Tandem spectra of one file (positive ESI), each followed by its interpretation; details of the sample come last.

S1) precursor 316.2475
60.0812 11 C3H10N+
85.0285 100 C4H5O2+
144.1019 2 C7H14NO2+ loss of C10H20O2
155.1429 4 C10H19O+ loss of C7H15NO3
257.1745 7 C14H25O4+ loss of C3H9N
316.2480 33 C17H34NO4+ (precursor)
ID: [M+H]+ of CAR 10:0, C17H33NO4; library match, given at the level the spectrum supports. tR 4.7 min.

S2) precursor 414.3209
60.0812 21 C3H10N+
69.0703 6 C5H9+
85.0285 100 C4H5O2+
95.0856 6 C7H11+
119.0854 7 C9H11+
144.1018 6 C7H14NO2+
175.1482 7 C13H19+
203.1431 9 C14H19O+
221.1539 15 C14H21O2+ loss of C9H23NO3
414.3223 33 C23H44NO5+ (precursor)
ID: [M+H]+ of CAR 16:1;O, C23H43NO5 (rule-based lipid annotation). tR 4.8 min.

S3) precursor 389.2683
95.0856 11 C7H11+
133.1012 9 C10H13+
147.1167 9 C11H15+
157.1014 10 C12H13+
159.1167 10 C12H15+
175.1118 9 C12H15O+
335.2370 12 C24H31O+ loss of 3 H2O
353.2470 17 C24H33O2+ loss of 2 H2O
371.2578 13 C24H35O3+ loss of H2O
389.2686 100 C24H37O4+ (precursor)
ID: Ion formula C24H37O4+; adduct and structure open. Likely class: Steroids and steroid derivatives. tR 4.9 min.

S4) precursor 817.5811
91.9127 14
159.1166 24 C12H15+
161.1328 8 C12H17+
190.8039 8
213.1638 10 C16H21+
337.2532 10 C24H33O+
355.2638 100 C24H35O2+
373.2727 53 C24H37O3+
391.2844 12 C24H39O4+
637.3146 7
ID: Ion formula C48H81O10+; adduct and structure open. Likely class: Steroids and steroid derivatives. tR 4.7 min.
Structure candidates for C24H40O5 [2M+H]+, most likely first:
  Muricholic acid, CC(CCC(=O)O)C1CCC2C3C(O)C(O)C4CC(O)CCC4(C)C3CCC12C 30%
  3a,4b,7a-trihydroxy-5b-cholanoic acid, CC(CCC(=O)O)C1CCC2C3C(O)CC4C(O)C(O)CCC4(C)C3CCC12C 3%
  not listed 67%

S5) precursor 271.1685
143.0854 100 C11H11+ loss of C7H12O2
157.1012 10 C12H13+ loss of C6H10O2
169.1011 10 C13H13+ loss of C5H10O2
170.1089 26 C13H14+•
171.1167 18 C13H15+ loss of C5H8O2
193.1011 17 C15H13+ loss of C3H10O2
209.1324 13 C16H17+ loss of C2H6O2
235.1480 98 C18H19+ loss of 2 H2O
253.1584 38 C18H21O+ loss of H2O
271.1689 26 C18H23O2+ (precursor)
ID: Ion formula C18H23O2+; adduct and structure open. tR 4.6 min.

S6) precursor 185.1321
55.0547 1
105.0699 1 C8H9+ loss of C6H8
128.0620 1
129.0696 11 C10H9+ loss of C4H8
142.0777 1
143.0855 29 C11H11+ loss of C3H6
156.0939 3
157.1012 15 C12H13+ loss of C2H4
170.1090 5 C13H14+•
185.1325 100 C14H17+ (precursor)
ID: Ion formula C14H17+; adduct and structure open. tR 4.7 min.

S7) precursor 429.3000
81.0700 41 C6H9+
95.0856 83 C7H11+
107.0856 30 C8H11+
109.1011 37 C8H13+
113.0959 34 C7H13O+
147.1170 73 C11H15+
159.1167 100 C12H15+
161.1326 77 C12H17+
253.1945 30 C19H25+ loss of C8H16O4
411.2882 42 C27H39O3+ loss of H2O
ID: Ion formula C27H41O4+; adduct and structure open. tR 4.9 min.

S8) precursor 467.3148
95.0855 96 C7H11+
105.0700 65 C8H9+
119.0855 83 C9H11+
133.1012 66 C10H13+
145.1011 83 C11H13+
159.1169 68 C12H15+
173.1325 99 C13H17+
175.1479 69 C13H19+
187.1481 76 C14H19+
467.3158 100 C30H43O4+ (precursor)
ID: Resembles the [M+H-H2O]+ spectrum of Asiatic Acid (CC1CCC2(C(=O)O)CCC3(C)C(=CCC4C5(C)CC(O)C(O)C(C)(CO)C5CCC43C)C2C1C, m/z 471.3469); the precursor differs by -H4. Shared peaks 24, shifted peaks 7. That gives C30H43O4+. The link is tentative. tR 4.6 min.

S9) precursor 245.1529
55.0547 24 C4H7+ loss of C12H14O2
101.0597 22 C5H9O2+ loss of C11H12
119.0855 20 C9H11+ loss of C7H10O2
145.1011 100 C11H13+ loss of C5H8O2
157.1012 64 C12H13+ loss of C4H8O2
183.1168 35 C14H15+ loss of C2H6O2
185.1324 81 C14H17+ loss of C2H4O2
199.1479 39 C15H19+ loss of CH2O2
209.1325 23 C16H17+ loss of 2 H2O
227.1430 23 C16H19O+ loss of H2O
ID: Ion formula C16H21O2+; adduct and structure open. tR 4.6 min.

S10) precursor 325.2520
95.0857 8 C7H11+
145.1013 18 C11H13+ loss of C12H20O
147.1165 17 C11H15+ loss of C12H18O
159.1169 15 C12H15+ loss of C11H18O
161.1324 15 C12H17+ loss of C11H16O
199.1487 13 C15H19+ loss of C8H14O
202.0841 8
213.1633 14 C16H21+ loss of C7H12O
307.2411 43 C23H31+ loss of H2O
325.2524 100 C23H33O+ (precursor)
ID: Ion formula C23H33O+; adduct and structure open. tR 4.7 min.

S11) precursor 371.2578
95.0855 15 C7H11+
133.1012 10 C10H13+
145.1011 11 C11H13+
147.1169 9 C11H15+
157.1012 14 C12H13+
159.1168 17 C12H15+
175.1125 10 C12H15O+ loss of C12H20O2
335.2367 27 C24H31O+ loss of 2 H2O
353.2475 79 C24H33O2+ loss of H2O
371.2585 100 C24H35O3+ (precursor)
ID: Ion formula C24H35O3+; adduct and structure open. tR 4.8 min.

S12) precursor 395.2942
79.0549 7 C6H7+
81.0701 14 C6H9+
93.0701 9 C7H9+
95.0854 14 C7H11+
107.0854 12 C8H11+
131.0860 7 C10H11+
135.1169 8 C10H15+
145.1007 7 C11H13+
157.1009 7 C12H13+
395.2938 100 C27H39O2+ (precursor)
ID: Ion formula C27H39O2+; adduct and structure open. Likely class: Steroids and steroid derivatives. tR 4.9 min.
Structure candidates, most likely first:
  Calcipotriol, C=C1C(=CC=C2CCCC3(C)C2CCC3C(C)C=CC(O)C2CC2)CC(O)CC1O as [M+H-H2O]+ 39%
  C=C1C(=CC=C2CCCC3(C)C2CCC3C(C)C#CC=C(C)C)CC(O)CC1O as [M+H]+ 7%
  C=C1C(=CC=C2CCCC3(C)C2CCC3C(C)CC#CC(C)(C)O)CC(O)CC1O as [M+H-H2O]+ 5%
  CC=C1C(=O)C2C(CCC3(C)C(C(C)CCC(=O)OC)CCC23)C2(C)CCC(O)CC12 as [M+H-2H2O]+ 4%
  not listed 45%

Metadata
Organism: Mus musculus
Instrument: Q Exactive
Study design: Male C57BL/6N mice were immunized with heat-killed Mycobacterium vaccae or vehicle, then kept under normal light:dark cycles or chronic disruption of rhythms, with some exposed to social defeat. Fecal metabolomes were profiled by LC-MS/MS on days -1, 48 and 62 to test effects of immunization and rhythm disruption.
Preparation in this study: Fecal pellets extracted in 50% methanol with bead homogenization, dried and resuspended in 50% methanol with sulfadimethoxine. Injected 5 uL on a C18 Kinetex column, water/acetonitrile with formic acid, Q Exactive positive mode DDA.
Social defeat: SHC
Method: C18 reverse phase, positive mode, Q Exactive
Setting: normal light:dark cycle
Latitude and longitude as deposited: 40.10 N, 107.25 W
Strain: C57BL/6N
Treatment: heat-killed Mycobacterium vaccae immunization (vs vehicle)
Material: feces
Time: day -1
Data set: ONR Primary - Stool
Keywords: GNPS, stool, sleep, metabolomics
Accession: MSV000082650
